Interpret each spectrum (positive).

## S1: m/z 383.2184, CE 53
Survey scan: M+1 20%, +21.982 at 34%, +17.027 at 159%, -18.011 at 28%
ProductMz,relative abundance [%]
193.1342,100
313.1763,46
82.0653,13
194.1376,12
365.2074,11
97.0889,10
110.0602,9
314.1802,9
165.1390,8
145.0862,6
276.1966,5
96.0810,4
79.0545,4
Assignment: Best ion formula, uncertain: C19H31N2O6+. Another ion of the same compound would help confirm this. Elutes at 27.6 min.
Peak formulas, by exact mass: 79.0545 = C6H7+; 82.0653 = C5H8N+; 96.0810 = C6H10N+; 110.0602 = C6H8NO+; 145.0862 = C7H13O3+; 165.1390 = C10H17N2+; 193.1342 = C11H17N2O+; 276.1966 = C17H26NO2+; 313.1763 = C15H25N2O5+; 365.2074 = C19H29N2O5+

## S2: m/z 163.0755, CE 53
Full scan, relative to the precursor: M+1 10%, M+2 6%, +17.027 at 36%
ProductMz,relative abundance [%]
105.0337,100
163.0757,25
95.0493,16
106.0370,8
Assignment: Ion formula C10H11O2+; adduct and structure open. Elutes at 27.6 min.
Peak formulas, by exact mass: 95.0493 = C6H7O+; 105.0337 = C7H5O+; 163.0757 = precursor

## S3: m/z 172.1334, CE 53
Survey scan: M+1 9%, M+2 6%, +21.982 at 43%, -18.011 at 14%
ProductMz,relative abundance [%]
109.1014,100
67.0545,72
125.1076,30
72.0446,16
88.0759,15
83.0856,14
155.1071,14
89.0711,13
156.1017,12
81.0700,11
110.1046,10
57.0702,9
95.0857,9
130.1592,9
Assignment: Ion formula C9H18NO2+; adduct and structure open. Elutes at 27.7 min.
Peak formulas, by exact mass: 57.0702 = C4H9+; 67.0545 = C5H7+; 72.0446 = C3H6NO+; 81.0700 = C6H9+; 83.0856 = C6H11+; 88.0759 = C4H10NO+; 95.0857 = C7H11+; 109.1014 = C8H13+; 155.1071 = C9H15O2+; 156.1017 = C8H14NO2+

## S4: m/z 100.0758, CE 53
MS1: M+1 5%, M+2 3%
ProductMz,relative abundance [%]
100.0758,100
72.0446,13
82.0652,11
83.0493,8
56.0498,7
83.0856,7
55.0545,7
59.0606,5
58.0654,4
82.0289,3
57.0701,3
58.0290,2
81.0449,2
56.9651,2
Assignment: Ion formula C5H10NO+; adduct and structure open. Elutes at 27.7 min.
Peak formulas, by exact mass: 55.0545 = C4H7+; 56.0498 = C3H6N+; 57.0701 = C4H9+; 58.0290 = C2H4NO+; 58.0654 = C3H8N+; 72.0446 = C3H6NO+; 82.0652 = C5H8N+; 83.0493 = C5H7O+; 100.0758 = precursor

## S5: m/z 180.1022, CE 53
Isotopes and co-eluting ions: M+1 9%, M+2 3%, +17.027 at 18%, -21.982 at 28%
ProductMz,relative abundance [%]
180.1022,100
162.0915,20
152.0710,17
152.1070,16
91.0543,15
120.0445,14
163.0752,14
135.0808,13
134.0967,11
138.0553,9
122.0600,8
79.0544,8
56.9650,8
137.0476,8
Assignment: Likely formula C10H13NO2 ([M+H]+, ion C10H14NO2+). Elutes at 27.7 min.
Peak formulas, by exact mass: 79.0544 = C6H7+; 91.0543 = C7H7+; 120.0445 = C7H6NO+; 122.0600 = C7H8NO+; 134.0967 = C9H12N+; 135.0808 = C9H11O+; 137.0476 = C7H7NO2+•; 138.0553 = C7H8NO2+; 152.0710 = C8H10NO2+; 152.1070 = C9H14NO+; 162.0915 = C10H12NO+; 163.0752 = C10H11O2+; 180.1022 = precursor
Candidates for C10H13NO2 [M+H]+, with the chance of each: 3-amino-2-methyl-5-propan-2-ylcyclohexa-2,5-diene-1,4-dione, CC1=C(N)C(=O)C(C(C)C)=CC1=O (0.07); CC1=CC(=O)C(C(C)C)=C(N)C1=O (in silico) (0.06); other (0.87)

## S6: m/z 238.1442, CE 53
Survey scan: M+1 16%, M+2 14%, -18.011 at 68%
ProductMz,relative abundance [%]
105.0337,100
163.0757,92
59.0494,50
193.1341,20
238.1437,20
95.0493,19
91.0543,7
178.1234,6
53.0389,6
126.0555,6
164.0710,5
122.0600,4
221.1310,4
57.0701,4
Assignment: Ion formula C13H20NO3+; adduct and structure open. Class: Benzene and substituted derivatives. Elutes at 28.0 min.
Peak formulas, by exact mass: 53.0389 = C4H5+; 57.0701 = C4H9+; 59.0494 = C3H7O+; 91.0543 = C7H7+; 95.0493 = C6H7O+; 105.0337 = C7H5O+; 122.0600 = C7H8NO+; 126.0555 = C6H8NO2+; 163.0757 = C10H11O2+; 164.0710 = C9H10NO2+; 178.1234 = C11H16NO+; 238.1437 = precursor

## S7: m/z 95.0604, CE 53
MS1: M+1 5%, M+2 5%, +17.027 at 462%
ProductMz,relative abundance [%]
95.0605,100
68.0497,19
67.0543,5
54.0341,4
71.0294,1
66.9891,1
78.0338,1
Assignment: Ion formula C5H7N2+; adduct and structure open. Elutes at 28.1 min.
Peak formulas, by exact mass: 54.0341 = C3H4N+; 68.0497 = C4H6N+; 78.0338 = C5H4N+; 95.0605 = precursor

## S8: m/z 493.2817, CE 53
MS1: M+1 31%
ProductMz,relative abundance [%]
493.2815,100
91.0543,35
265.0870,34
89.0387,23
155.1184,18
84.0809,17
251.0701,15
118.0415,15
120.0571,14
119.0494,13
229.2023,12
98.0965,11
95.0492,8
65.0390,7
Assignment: Likely formula C28H36N4O4 ([M+H]+, ion C28H37N4O4+). Elutes at 28.2 min.
Peak formulas, by exact mass: 65.0390 = C5H5+; 84.0809 = C5H10N+; 89.0387 = C7H5+; 91.0543 = C7H7+; 95.0492 = C6H7O+; 98.0965 = C6H12N+; 118.0415 = C8H6O+•; 119.0494 = C8H7O+; 120.0571 = C8H8O+•; 155.1184 = C8H15N2O+; 229.2023 = C11H25N4O+; 251.0701 = C16H11O3+; 265.0870 = C17H13O3+; 493.2815 = precursor
Candidates for C28H36N4O4 [M+H]+, with the chance of each: O=C1C2c3cc(ccc3OC2c2ccc(O)cc2)C2CC(O)=NCCCN1CCCCNCCCN2 (0.10); O=C1CC2NCCCNCCCCN(CCCN1)C(=O)C=Cc1ccc(O)c(c1)Oc1ccc2cc1 (0.04); other (0.86)

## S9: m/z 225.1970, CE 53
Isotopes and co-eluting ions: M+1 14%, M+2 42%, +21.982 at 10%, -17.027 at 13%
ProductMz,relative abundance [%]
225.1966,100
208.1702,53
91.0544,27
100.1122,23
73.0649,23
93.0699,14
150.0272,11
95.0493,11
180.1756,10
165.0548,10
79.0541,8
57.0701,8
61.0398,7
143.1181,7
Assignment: Ion C13H25N2O+; neutral C13H24N2O, RDBE 3; structure open. Elutes at 28.3 min.
Peak formulas, by exact mass: 57.0701 = C4H9+; 73.0649 = C4H9O+; 79.0541 = C6H7+; 91.0544 = C7H7+; 93.0699 = C7H9+; 95.0493 = C6H7O+; 100.1122 = C6H14N+; 143.1181 = C7H15N2O+; 180.1756 = C12H22N+; 208.1702 = C13H22NO+; 225.1966 = precursor

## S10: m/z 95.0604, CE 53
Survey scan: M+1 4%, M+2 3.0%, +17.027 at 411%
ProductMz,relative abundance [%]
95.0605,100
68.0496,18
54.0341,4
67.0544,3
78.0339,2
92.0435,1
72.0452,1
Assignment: Ion formula C5H7N2+; adduct and structure open. Elutes at 28.5 min.
Peak formulas, by exact mass: 54.0341 = C3H4N+; 68.0496 = C4H6N+; 78.0339 = C5H4N+; 95.0605 = precursor

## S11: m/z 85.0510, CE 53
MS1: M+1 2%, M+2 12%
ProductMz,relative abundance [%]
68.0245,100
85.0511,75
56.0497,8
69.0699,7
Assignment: Likely formula C2H4N4 ([M+H]+, ion C2H5N4+). Elutes at 28.5 min.
Candidates for C2H4N4 [M+H]+, with the chance of each: Cyanoguanidine, N#CNC(=N)N (0.22); 4-imino-1H-diazet-3-amine, N=C1NN=C1N (0.05); 1,3-diazete-2,4-diamine, NC1=NC(N)=N1 (0.03); other (0.70)

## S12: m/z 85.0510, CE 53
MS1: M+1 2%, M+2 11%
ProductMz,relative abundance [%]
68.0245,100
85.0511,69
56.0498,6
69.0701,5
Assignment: Likely formula C2H4N4 ([M+H]+, ion C2H5N4+). Elutes at 28.9 min.
Candidates for C2H4N4 [M+H]+, with the chance of each: Cyanoguanidine, N#CNC(=N)N (0.22); 4-imino-1H-diazet-3-amine, N=C1NN=C1N (0.05); 1,3-diazete-2,4-diamine, NC1=NC(N)=N1 (0.03); other (0.70)

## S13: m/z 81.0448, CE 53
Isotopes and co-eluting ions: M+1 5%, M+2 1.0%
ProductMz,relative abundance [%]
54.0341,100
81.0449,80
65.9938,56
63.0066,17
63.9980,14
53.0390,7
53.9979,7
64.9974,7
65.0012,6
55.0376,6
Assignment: Likely formula C4H4N2 ([M+H]+, ion C4H5N2+). Elutes at 31.8 min.
Peak formulas, by exact mass: 54.0341 = C3H4N+; 81.0449 = precursor
Candidates, with the chance of each: Pyrimidine, c1cncnc1 as [M+H]+ (0.30); Pyridazine, c1ccnnc1 as [M+H]+ (0.18); Pyrazine, c1cnccn1 as [M+H]+ (0.13); 1H-imidazol-5-ylmethanol, OCc1cnc[nH]1 as [M+H-H2O]+ (0.04); other (0.35)

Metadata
Species named by the depositors: Mus musculus
Acquired on: Thermo Q Exactive Orbitrap
Study design: Germ-free NOD mice were colonized with stool microbiota from human trial participants who did or did not respond to short-chain fatty acid biotherapy. Stool metabolomes of the pups were compared between mice receiving responder and non-responder microbiota.
Preparation in this study: Stool homogenized in 50% acetonitrile, extracted with cold methanol containing labelled internal standards; 10 uL injected on HILIC (ZIC-pHILIC) LC-MS, Q Exactive Orbitrap, full scan with polarity switching, 85-1275 m/z; IDEOM processing.
Sample metadata: material: Feces; chromatography: HILIC; Merck SeQuant ZIC-pHILIC (150 x 2.1mm,5um)
Study: Human to mouse microbiota transfer model demonstrates disease-modifying effects of the short-chain fatty acid biotherapy modified microbiota
Accession: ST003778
